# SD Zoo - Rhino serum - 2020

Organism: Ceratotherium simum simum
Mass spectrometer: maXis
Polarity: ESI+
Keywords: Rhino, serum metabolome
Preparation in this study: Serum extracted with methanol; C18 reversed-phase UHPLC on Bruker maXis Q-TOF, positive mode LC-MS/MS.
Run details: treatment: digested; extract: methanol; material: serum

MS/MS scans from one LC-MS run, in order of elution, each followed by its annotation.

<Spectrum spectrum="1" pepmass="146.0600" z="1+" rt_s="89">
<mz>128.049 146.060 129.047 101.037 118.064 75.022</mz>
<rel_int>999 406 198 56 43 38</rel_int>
<label>"C9H6N+ (loss of H2O)" "C9H8NO+ (precursor)" "" "" "C8H8N+ (loss of CO)" ""</label>
</Spectrum>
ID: The ion is C9H8NO+. Likely class: Isoquinolines and derivatives. (p = 1.00)

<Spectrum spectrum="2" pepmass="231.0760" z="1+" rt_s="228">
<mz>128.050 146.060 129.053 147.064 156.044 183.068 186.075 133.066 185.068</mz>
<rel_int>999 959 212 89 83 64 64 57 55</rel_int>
<label>"C9H6N+" "C9H8NO+ (loss of C3H3NO2)" "" "" "C10H6NO+ (loss of C2H5NO2)" "" "" "" ""</label>
</Spectrum>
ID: C12H11N2O3+; most likely C12H10N2O3 as [M+H]+. No structure assigned. Likely class: Carboxylic acids and derivatives. (p = 0.98).
Possible structures for C12H10N2O3 [M+H]+ (probability): 2-(quinoline-2-carbonylamino)acetic acid, O=C(O)CNC(=O)c1ccc2ccccc2n1 0.48; 2-(isoquinoline-1-carbonylamino)acetic acid, O=C(O)CNC(=O)c1nccc2ccccc12 (in silico) 0.04; not listed 0.48

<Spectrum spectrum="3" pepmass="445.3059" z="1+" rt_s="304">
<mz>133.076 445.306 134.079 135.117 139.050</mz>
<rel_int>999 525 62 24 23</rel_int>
<label>"C8H9N2+" "C26H41N2O4+ (precursor)" "" "" ""</label>
</Spectrum>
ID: Ion formula probably C26H41N2O4+. Another ion of the same compound would help confirm this. (p = 0.58)

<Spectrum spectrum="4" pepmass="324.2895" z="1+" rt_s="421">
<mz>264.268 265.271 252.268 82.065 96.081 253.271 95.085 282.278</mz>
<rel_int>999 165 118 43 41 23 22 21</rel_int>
<label>"C18H34N+ (loss of C2H4O2)" "" "C17H34N+ (loss of C3H4O2)" "C5H8N+" "C6H10N+" "" "" ""</label>
</Spectrum>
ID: The ion is C20H38NO2+. Likely class: Sphingolipids. (p = 1.00)

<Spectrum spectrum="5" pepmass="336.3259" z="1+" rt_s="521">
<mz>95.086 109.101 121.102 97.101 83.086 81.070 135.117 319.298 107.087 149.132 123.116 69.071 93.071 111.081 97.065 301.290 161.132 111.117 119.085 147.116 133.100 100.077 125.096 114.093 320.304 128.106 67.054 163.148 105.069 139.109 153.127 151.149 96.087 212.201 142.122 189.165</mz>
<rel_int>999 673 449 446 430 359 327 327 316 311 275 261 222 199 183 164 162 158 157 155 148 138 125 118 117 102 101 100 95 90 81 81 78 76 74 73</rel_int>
<label>"C7H11+" "C8H13+" "C9H13+" "C7H13+" "C6H11+" "C6H9+" "C10H15+" "" "C8H11+" "C11H17+" "C9H15+" "" "C7H9+" "C7H11O+" "C6H9O+" "C22H37+ (loss of H2O + NH3)" "C12H17+" "C8H15+" "C9H11+" "C11H15+" "" "" "C8H13O+" "" "" "" "C5H7+" "C12H19+" "" "" "C10H17O+" "C11H19+" "" "C13H26NO+" "C8H16NO+" ""</label>
</Spectrum>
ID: The ion is C22H42NO+. (p = 0.99)

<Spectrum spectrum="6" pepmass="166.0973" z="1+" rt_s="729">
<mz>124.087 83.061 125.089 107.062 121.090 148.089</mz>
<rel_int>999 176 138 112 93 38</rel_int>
<label>"C6H10N3+ (loss of C2H2O)" "C4H7N2+ (loss of C4H5NO)" "" "" "" ""</label>
</Spectrum>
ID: C8H12N3O+; most likely C8H11N3O as [M+H]+. No structure assigned. (p = 1.00)
